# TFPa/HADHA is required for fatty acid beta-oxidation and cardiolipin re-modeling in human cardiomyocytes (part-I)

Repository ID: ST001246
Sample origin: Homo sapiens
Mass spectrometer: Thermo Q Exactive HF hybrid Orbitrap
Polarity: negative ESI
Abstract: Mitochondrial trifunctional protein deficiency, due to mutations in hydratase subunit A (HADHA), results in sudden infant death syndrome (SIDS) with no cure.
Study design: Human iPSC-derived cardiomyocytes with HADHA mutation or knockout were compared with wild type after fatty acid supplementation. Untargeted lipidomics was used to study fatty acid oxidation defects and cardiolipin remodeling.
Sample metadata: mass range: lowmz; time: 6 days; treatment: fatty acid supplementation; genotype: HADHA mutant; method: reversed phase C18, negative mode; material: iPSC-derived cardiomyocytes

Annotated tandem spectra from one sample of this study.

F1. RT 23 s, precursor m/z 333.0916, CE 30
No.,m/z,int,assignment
1,71.990,7.0,
2,74.006,94.1,
3,149.034,1.9,
4,158.061,2.2,C10H8NO- (C6H9NO3S lost)
5,171.059,9.7,C7H11N2OS- (C9H6O3 lost)
6,192.048,100.0,C10H10NOS- (C6H7NO3 lost)
7,211.123,2.1,
8,216.040,1.1,
9,216.063,1.0,
10,255.114,26.8,C15H15N2O2- (CH2O2S lost)
11,289.102,3.0,C15H17N2O2S- (CO2 lost)
Result: [M-H]- of Penicillin G (C16H18N2O4S); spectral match. CC1(C)SC2C(NC(=O)Cc3ccccc3)C(=O)N2C1C(=O)O

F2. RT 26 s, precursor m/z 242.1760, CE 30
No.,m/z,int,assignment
1,89.023,2.2,
2,181.159,18.3,C12H21O- (CH3NO2 lost)
3,198.186,1.8,C12H24NO- (CO2 lost)
4,224.165,4.8,C13H22NO2- (H2O lost)
5,225.149,32.9,C13H21O3- (NH3 lost)
6,242.176,100.0,C13H24NO3- precursor
Result: C13H24NO3-; most likely C13H25NO3 as [M-H]-. No structure assigned. Estimated probability 1.00.
Structure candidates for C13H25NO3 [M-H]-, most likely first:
0.17 13-amino-13-oxotridecanoic acid, NC(=O)CCCCCCCCCCCC(=O)O (in silico)
0.83 something else

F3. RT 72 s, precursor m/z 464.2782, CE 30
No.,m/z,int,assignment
1,78.958,3.3,
2,140.011,2.9,
3,196.037,10.5,C5H11NO5P-
4,214.048,2.2,
5,267.233,100.0,C17H31O2- (C5H12NO5P lost)
6,267.302,1.1,
7,464.278,25.1,C22H43NO7P- precursor
Result: Lipid: LPE 17:1 (C22H44NO7P, [M-H]-).

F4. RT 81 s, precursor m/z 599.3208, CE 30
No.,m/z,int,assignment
1,78.958,11.4,
2,96.969,2.5,
3,152.995,48.6,C3H6O5P-
4,220.785,3.6,
5,241.012,29.1,C6H10O8P-
6,244.048,2.0,
7,270.778,2.2,
8,283.264,69.5,C18H35O2-
9,315.050,16.2,
10,419.255,3.4,
11,599.321,100.0,C27H52O12P- precursor
Result: LPI 18:0, C27H53O12P, [M-H]-; lysophosphatidylinositol by its class-specific fragments. The spectrum gives chain length, not branching or attachment site.

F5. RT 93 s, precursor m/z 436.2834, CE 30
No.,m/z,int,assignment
1,78.958,26.1,
2,81.964,1.4,
3,140.011,22.9,C2H7NO4P-
4,193.031,1.5,
5,196.037,34.7,C5H11NO5P-
6,220.770,2.2,
7,239.238,22.3,C16H31O- (C5H12NO5P lost)
8,245.938,1.2,
9,375.230,5.6,C19H36O5P- (C2H7NO lost)
10,436.283,100.0,C21H43NO6P- precursor
Result: Ion formula C21H43NO6P-; adduct and structure open. Estimated probability 1.00.

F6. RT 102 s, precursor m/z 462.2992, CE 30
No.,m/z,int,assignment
1,78.958,26.2,
2,140.011,17.6,C2H7NO4P-
3,196.037,30.5,C5H11NO5P-
4,220.764,1.4,
5,265.254,14.7,C18H33O- (C5H12NO5P lost)
6,293.099,1.1,
7,359.322,1.0,
8,401.246,2.2,C21H38O5P- (C2H7NO lost)
9,445.501,1.1,
10,462.299,100.0,C23H45NO6P- precursor
Result: Ion formula C23H45NO6P-; adduct and structure open. Estimated probability 1.00.

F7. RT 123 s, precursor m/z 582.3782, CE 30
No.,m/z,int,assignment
1,78.958,1.0,
2,168.043,1.3,C4H11NO4P-
3,216.025,3.4,
4,224.069,8.1,C7H15NO5P-
5,242.080,1.5,C7H17NO6P-
6,283.264,100.0,C18H35O2-
7,508.341,61.0,C25H51NO7P- (C3H6O2 lost)
Result: [M+CH3COO]- of LPC 18:0, C26H54NO7P; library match, given at the level the spectrum supports.

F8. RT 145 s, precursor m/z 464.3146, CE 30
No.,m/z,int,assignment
1,78.958,29.0,
2,116.076,1.1,
3,140.011,20.3,C2H7NO4P-
4,152.995,1.6,C3H6O5P-
5,169.917,1.0,
6,196.037,34.4,C5H11NO5P-
7,208.803,0.8,
8,214.010,7.0,
9,267.269,19.5,C18H35O- (C5H12NO5P lost)
10,330.881,0.8,
11,403.261,3.9,C21H40O5P- (C2H7NO lost)
12,464.315,100.0,C23H47NO6P- precursor
Result: Ion formula C23H47NO6P-; adduct and structure open. Estimated probability 1.00.

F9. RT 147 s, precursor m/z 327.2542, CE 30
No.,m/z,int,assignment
1,76.084,4.6,
2,215.122,27.2,
3,219.872,4.8,
4,281.249,100.0,C18H33O2- (CH2O2 lost)
5,304.242,6.2,
Result: Ion formula C19H35O4-; adduct and structure open. Estimated probability 0.92.

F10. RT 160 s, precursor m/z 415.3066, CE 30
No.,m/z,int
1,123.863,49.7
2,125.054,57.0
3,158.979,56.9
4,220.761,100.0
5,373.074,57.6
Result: Unknown.

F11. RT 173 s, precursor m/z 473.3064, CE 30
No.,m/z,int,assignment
1,149.096,13.5,C10H13O-
2,311.202,18.9,C21H27O2- (C11H14O lost)
3,323.202,11.3,C22H27O2- (C10H14O lost)
4,431.277,0.6,
5,473.307,100.0,C32H41O3- precursor
Result: Ion formula C32H41O3-; adduct and structure open. Estimated probability 0.98.

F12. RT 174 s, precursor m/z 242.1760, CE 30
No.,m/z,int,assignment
1,173.960,0.8,
2,181.159,19.4,C12H21O- (CH3NO2 lost)
3,198.186,1.5,C12H24NO- (CO2 lost)
4,220.751,0.8,
5,224.165,3.6,C13H22NO2- (H2O lost)
6,225.149,32.7,C13H21O3- (NH3 lost)
7,242.176,100.0,C13H24NO3- precursor
Result: C13H24NO3-; most likely C13H25NO3 as [M-H]-. No structure assigned. Likely class: Fatty Acyls. Estimated probability 1.00.
Structure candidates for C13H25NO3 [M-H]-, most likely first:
0.17 13-amino-13-oxotridecanoic acid, NC(=O)CCCCCCCCCCCC(=O)O (in silico)
0.83 something else

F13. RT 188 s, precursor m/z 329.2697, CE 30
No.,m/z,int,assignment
1,141.015,1.2,
2,204.970,1.6,
3,246.981,3.8,
4,283.228,1.5,
5,283.237,1.8,
6,283.264,100.0,C18H35O2- (CH2O2 lost)
7,283.301,1.7,
Result: Ion formula C19H37O4-; adduct and structure open. Estimated probability 0.95.

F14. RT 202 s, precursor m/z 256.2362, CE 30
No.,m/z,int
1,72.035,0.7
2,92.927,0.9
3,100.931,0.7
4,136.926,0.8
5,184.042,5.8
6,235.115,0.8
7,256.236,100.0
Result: No annotation.

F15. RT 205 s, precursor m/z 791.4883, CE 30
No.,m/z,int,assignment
1,105.901,2.0,
2,117.870,1.9,
3,151.955,1.8,
4,152.995,3.6,
5,219.172,4.0,
6,257.226,6.6,
7,277.217,9.0,C18H29O2-
8,279.233,100.0,C18H31O2-
9,301.218,63.0,C20H29O2-
10,303.236,4.1,
11,382.051,2.0,
12,787.516,2.4,
13,791.487,38.1,C44H72O10P- precursor
Result: Fragments are those of a phosphatidylglycerol (or its isomer BMP). Mass fits PG 18:2_20:5, C44H73O10P, as [M-H]-.

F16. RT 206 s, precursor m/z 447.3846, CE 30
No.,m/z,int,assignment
1,150.068,36.7,C9H10O2-•
2,151.076,1.0,
3,155.196,0.9,
4,163.076,1.9,C10H11O2-
5,178.097,1.2,
6,179.107,9.1,C11H15O2-
7,213.989,7.8,
8,215.187,1.0,
9,283.266,1.5,
10,364.175,1.0,
11,389.751,1.1,
12,429.373,4.2,C29H49O2- (H2O lost)
13,432.361,17.7,C28H48O3-•
14,447.385,100.0,C29H51O3- precursor
Result: C29H51O3-; most likely C29H52O3 as [M-H]-. No structure assigned. Estimated probability 0.96.
Structure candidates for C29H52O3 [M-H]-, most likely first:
0.49 Cc1c(C)c(O)c(CCC(C)(O)CCCC(C)CCCC(C)CCCC(C)C)c(C)c1O
0.13 Cc1c(C)c(O)c(CCC(C)CCCC(C)CCCC(C)CCCC(C)(C)O)c(C)c1O
0.07 CCCCCCCCCCCCCCCCC(C)(O)CCc1c(C)c(O)c(C)c(C)c1O
0.05 Cc1c(C)c(O)c(CCC(C)(O)C(C)(C)CCC(C)CC(C)(C)CCC(C)C)c(C)c1O
0.04 Cc1c(C)c(CCC(C)(O)CCCC(C)CCCC(C)CCCC(C)C)c(C)c(O)c1O
0.22 something else

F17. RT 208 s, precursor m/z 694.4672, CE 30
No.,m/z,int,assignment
1,169.876,3.0,
2,199.170,40.3,C12H23O2-
3,213.186,100.0,C13H25O2-
4,213.208,4.4,
5,224.070,3.0,
6,620.431,38.7,C32H63NO8P- (C3H6O2 lost)
Result: Head-group and chain ions give phosphatidylcholine: PC 12:0_13:0, C33H66NO8P, [M+CH3COO]-.

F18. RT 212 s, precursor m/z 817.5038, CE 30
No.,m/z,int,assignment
1,93.016,1.1,
2,152.995,5.7,C3H6O5P-
3,217.978,2.0,
4,229.196,1.5,
5,277.219,1.7,
6,279.233,100.0,C18H31O2-
7,283.243,14.0,C21H31-
8,301.217,1.8,
9,303.234,2.3,
10,305.249,4.6,C20H33O2-
11,327.233,36.9,C22H31O2-
12,327.277,1.7,
13,817.505,32.5,C46H74O10P- precursor
Result: Fragments are those of a phosphatidylglycerol (or its isomer BMP). Mass fits PG 18:2_22:6, C46H75O10P, as [M-H]-. Double-bond positions are not determined.

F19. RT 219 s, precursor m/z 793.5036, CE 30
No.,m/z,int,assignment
1,152.995,6.7,C3H6O5P-
2,257.228,8.4,C19H29-
3,259.244,1.0,
4,277.217,1.3,
5,279.233,38.2,C18H31O2-
6,279.269,1.1,
7,281.249,100.0,C18H33O2-
8,301.217,45.4,C20H29O2-
9,303.233,19.8,C20H31O2-
10,304.251,1.2,
11,793.503,40.3,C44H74O10P- precursor
Result: [M-H]- of PG 38:6, C44H75O10P (rule-based lipid annotation).

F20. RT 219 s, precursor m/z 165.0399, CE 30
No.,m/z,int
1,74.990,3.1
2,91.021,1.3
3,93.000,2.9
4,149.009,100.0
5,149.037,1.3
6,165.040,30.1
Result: Unassigned.

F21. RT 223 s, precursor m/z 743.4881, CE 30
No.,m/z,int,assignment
1,152.995,3.5,
2,251.202,97.8,C16H27O2-
3,281.249,100.0,C18H33O2-
4,743.487,41.6,C40H72O10P- precursor
Result: Tentative composition C40H72O10P-.

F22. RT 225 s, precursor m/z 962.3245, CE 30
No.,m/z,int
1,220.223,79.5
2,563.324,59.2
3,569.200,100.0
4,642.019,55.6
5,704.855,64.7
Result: No annotation.
